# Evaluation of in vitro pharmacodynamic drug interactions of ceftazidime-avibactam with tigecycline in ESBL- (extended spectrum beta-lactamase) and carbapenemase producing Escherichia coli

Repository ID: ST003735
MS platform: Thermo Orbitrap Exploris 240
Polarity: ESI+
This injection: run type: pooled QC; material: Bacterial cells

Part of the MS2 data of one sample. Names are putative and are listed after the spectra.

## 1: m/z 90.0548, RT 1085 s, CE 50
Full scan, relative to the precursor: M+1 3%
strong (>30%): 44.0494 [C2H6N+ (loss of CH2O2)]
medium (5-30%): 90.0548 [C3H8NO2+ (precursor)]
## 2: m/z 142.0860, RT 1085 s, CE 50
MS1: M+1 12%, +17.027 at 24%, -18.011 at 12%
strong (>30%): 70.0652 [C4H8N+ (loss of C3H4O2)] 142.0865 [C7H12NO2+ (precursor)] 96.0808 [C6H10N+ (loss of CH2O2)]
medium (5-30%): 118.9675
## 3: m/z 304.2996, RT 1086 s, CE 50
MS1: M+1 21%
strong (>30%): 91.0542 [C7H7+] 304.2999 [C21H38N+ (precursor)] 58.0651 [C3H8N+]
medium (5-30%): 212.2373 [C14H30N+ (loss of C7H8)]
## 4: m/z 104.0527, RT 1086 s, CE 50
strong (>30%): 56.0494 [C3H6N+ (loss of CH4S)] 61.0105 [C2H5S+ (loss of C2H5N)]
medium (5-30%): 58.0651 [C3H8N+ (loss of CH2S)] 87.0444 57.0339
weak (<5%): 86.0599 44.0242 64.0419
## 5: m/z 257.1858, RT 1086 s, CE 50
strong (>30%): 98.0964 [C6H12N+] 98.0601 [C5H8NO+]
medium (5-30%): 70.0650 [C4H8N+] 84.0810 [C5H10N+] 156.1208
## 6: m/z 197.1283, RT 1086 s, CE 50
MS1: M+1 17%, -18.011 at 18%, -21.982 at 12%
strong (>30%): 70.0650 [C4H8N+] 98.0599 [C5H8NO+ (loss of C5H9NO)] 84.0446 [C4H6NO+] 60.9066 60.9698
## 7: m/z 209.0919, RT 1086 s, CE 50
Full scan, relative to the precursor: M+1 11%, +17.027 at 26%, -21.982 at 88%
strong (>30%): 70.0651 [C4H8N+] 84.0442 [C4H6NO+] 181.0972 [C9H13N2O2+ (loss of CO)]
medium (5-30%): 116.9791 187.9163
## 8: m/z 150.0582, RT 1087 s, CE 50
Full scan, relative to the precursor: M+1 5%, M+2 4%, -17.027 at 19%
strong (>30%): 56.0494 [C3H6N+ (loss of C2H6O2S)] 61.0106 [C2H5S+ (loss of C3H7NO2)] 104.0525 [C4H10NS+ (loss of CH2O2)]
medium (5-30%): 133.0319 [C5H9O2S+ (loss of NH3)] 87.0264 [C4H7S+ (loss of CH5NO2)] 102.0551 [C4H8NO2+ (loss of CH4S)] 74.0234 [C2H4NO2+ (loss of C3H8S)] 74.0600 [C3H8NO+ (loss of C2H4OS)]
## 9: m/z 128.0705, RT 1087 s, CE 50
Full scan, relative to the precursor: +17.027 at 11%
strong (>30%): 82.0650 [C5H8N+ (loss of CH2O2)] 128.0706 [C6H10NO2+ (precursor)]
medium (5-30%): 55.0542 [C4H7+ (loss of C2H3NO2)] 100.0757 [C5H10NO+ (loss of CO)] 70.0650 [C4H8N+ (loss of C2H2O2)]
weak (<5%): 116.9153
## 10: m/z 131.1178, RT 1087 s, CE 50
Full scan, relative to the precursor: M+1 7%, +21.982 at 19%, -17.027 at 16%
strong (>30%): 86.0965 [C5H12N+ (loss of CH3NO)] 85.0841 69.0697 [C5H9+ (loss of CH6N2O)] 72.0808 [C4H10N+ (loss of C2H5NO)]
medium (5-30%): 103.0545 46.0287 [CH4NO+ (loss of C5H11N)] 114.0911 [C6H12NO+ (loss of NH3)] 95.0421 131.1183 [C6H15N2O+ (precursor)]
## 11: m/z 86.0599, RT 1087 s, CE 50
strong (>30%): 44.0494 [C2H6N+ (loss of C2H2O)] 69.0699 41.0385 [C3H5+ (loss of CH3NO)]
medium (5-30%): 43.0541 [C3H7+ (loss of HNCO)] 86.0600 [C4H8NO+ (precursor)] 57.0573
weak (<5%): 69.0334 58.0651 42.0337 73.9441 68.0495 80.9796 40.9410
## 12: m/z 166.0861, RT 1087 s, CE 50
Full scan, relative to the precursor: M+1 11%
strong (>30%): 120.0807 [C8H10N+ (loss of CH2O2)]
medium (5-30%): 103.0542 [C8H7+ (loss of CH5NO2)]
weak (<5%): 107.0492 [C7H7O+ (loss of C2H5NO)] 93.0701 [C7H9+ (loss of C2H3NO2)] 131.0491 [C9H7O+ (loss of H2O + NH3)] 79.0542 [C6H7+ (loss of C3H5NO2)]
## 13: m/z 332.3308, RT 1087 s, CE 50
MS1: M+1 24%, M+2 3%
strong (>30%): 91.0542 [C7H7+] 58.0651 [C3H8N+] 332.3312 [C23H42N+ (precursor)]
medium (5-30%): 240.2685 [C16H34N+ (loss of C7H8)]
## 14: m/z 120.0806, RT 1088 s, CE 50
strong (>30%): 120.0807 [C8H10N+ (precursor)] 103.0542 [C8H7+ (loss of NH3)] 74.0600 56.0494 [C3H6N+ (loss of C5H4)]
medium (5-30%): 102.0549 93.0697 [C7H9+ (loss of HCN)] 91.0541 [C7H7+ (loss of CH3N)]
weak (<5%): 77.0386 [C6H5+ (loss of C2H5N)] 57.0335 42.0338 69.0174
## 15: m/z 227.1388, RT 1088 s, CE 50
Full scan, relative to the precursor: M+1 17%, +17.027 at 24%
strong (>30%): 153.1385 [C9H17N2+ (loss of C2H2O3)] 70.0652 [C4H8N+] 181.1342 [C10H17N2O+ (loss of CH2O2)] 68.0491 [C4H6N+] 82.0649 [C5H8N+] 58.0650 [C3H8N+]
## 16: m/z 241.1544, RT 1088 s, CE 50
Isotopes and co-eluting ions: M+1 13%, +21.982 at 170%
strong (>30%): 82.0651 [C5H8N+] 55.0541 [C4H7+] 70.0654 [C4H8N+] 195.1486 [C11H19N2O+ (loss of CH2O2)] 162.8864
## 17: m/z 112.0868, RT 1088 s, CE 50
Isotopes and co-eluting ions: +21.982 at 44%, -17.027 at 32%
strong (>30%): 112.0870 [C5H10N3+ (precursor)] 95.0602 [C5H7N2+ (loss of NH3)]
medium (5-30%): 84.0810
## 18: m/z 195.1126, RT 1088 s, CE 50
strong (>30%): 70.0652 [C4H8N+] 45.0334 [C2H5O+] 195.1130 [C10H15N2O2+ (precursor)] 98.0599 [C5H8NO+ (loss of C5H7NO)] 125.9985
## 19: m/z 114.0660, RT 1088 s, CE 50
strong (>30%): 114.0663 [C4H8N3O+ (precursor)] 44.0495 [C2H6N+ (loss of C2H2N2O)] 68.0495 86.0713 [C3H8N3+ (loss of CO)] 46.0140
## 20: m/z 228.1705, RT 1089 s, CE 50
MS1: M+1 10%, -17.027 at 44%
strong (>30%): 211.1442 [C11H19N2O2+ (loss of NH3)] 127.0870 [C6H11N2O+] 84.0807 [C5H10N+] 112.9456 99.0919 [C5H11N2+]
medium (5-30%): 92.9718

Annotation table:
1 (90.0548): Composition C3H8NO2+; not identified further.
Chance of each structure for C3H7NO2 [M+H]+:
Alanine, CC(N)C(=O)O 34%
other 66%
2 (142.0860): Composition C7H12NO2+; not identified further.
3 (304.2996): [M]+ of C21H38N: Benzododecinium, CCCCCCCCCCCC[N+](C)(C)Cc1ccccc1, or an isomer much like it.
Chance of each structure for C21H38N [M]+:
Benzododecinium, CCCCCCCCCCCC[N+](C)(C)Cc1ccccc1 97%
other 3%
4 (104.0527): Composition C4H10NS+; not identified further. Possibly formed in the source. Estimated probability 1.00.
5 (257.1858): Composition C13H25N2O3+; not identified further. Estimated probability 0.97.
6 (197.1283): Composition C10H17N2O2+; not identified further. Estimated probability 0.93.
7 (209.0919): Composition C10H13N2O3+; not identified further. Estimated probability 0.99.
Chance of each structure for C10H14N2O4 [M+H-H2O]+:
PyroGlu-Pro, O=C1CCC(C(=O)N2CCCC2C(=O)O)N1 15%
other 85%
8 (150.0582): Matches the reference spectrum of Methionine. Formula C5H11NO2S, ion [M+H]+, structure CSCCC(N)C(=O)O.
9 (128.0705): Composition C6H10NO2+; not identified further. Estimated probability 1.00.
Chance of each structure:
O=C(O)C1=NCCCC1 as [M+H]+ 31%
Isoguvacine, O=C(O)C1=CCNCC1 as [M+H]+ 7%
O=C(O)C1CCC(O)CN1 as [M+H-H2O]+ 4%
4-Methylene-proline, C=C1CNC(C(=O)O)C1 as [M+H]+ 4%
other 54%
10 (131.1178): Ion C6H15N2O+, likely [M+H]+ of C6H14N2O; structure open.
Chance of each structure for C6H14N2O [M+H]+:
N-(5-aminopentyl)formamide, NCCCCCNC=O 26%
other 74%
11 (86.0599): Ion C4H8NO+, likely [M+H]+ of C4H7NO; structure open. Estimated probability 0.90.
Chance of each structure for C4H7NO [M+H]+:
pyrrolidin-3-one, O=C1CCNC1 10%
2-methylazetidin-3-one, CC1NCC1=O 3%
other 87%
12 (166.0861): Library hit: Phenylalanine; C9H11NO2; [M+H]+; NC(Cc1ccccc1)C(=O)O.
13 (332.3308): Composition C23H42N+; not identified further.
14 (120.0806): Composition C8H10N+; not identified further. Possibly formed in the source.
15 (227.1388): Ion C11H19N2O3+, likely [M+H]+ of C11H18N2O3; structure open. Class: Carboxylic acids and derivatives. Estimated probability 0.91.
16 (241.1544): Ion C12H21N2O3+, likely [M+H]+ of C12H20N2O3; structure open. Class: Carboxylic acids and derivatives. Estimated probability 0.85.
17 (112.0868): Ion C5H10N3+, likely [M+H]+ of C5H9N3; structure open. Estimated probability 0.99.
Chance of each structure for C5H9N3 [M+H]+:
Histamine, NCCc1c[nH]cn1 15%
other 85%
18 (195.1126): Ion C10H15N2O2+, likely [M+H]+ of C10H14N2O2; structure open. Estimated probability 0.91.
Chance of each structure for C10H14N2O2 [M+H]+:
O=C1C2CCCN2C(=O)C2CCCN12 44%
other 56%
19 (114.0660): Ion C4H8N3O+, likely [M+H]+ of C4H7N3O; structure open. Estimated probability 0.92.
Chance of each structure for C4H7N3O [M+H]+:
Creatinine, CN1CC(=O)NC1=N 30%
other 70%
20 (228.1705): Composition C11H22N3O2+; not identified further. Estimated probability 0.96.
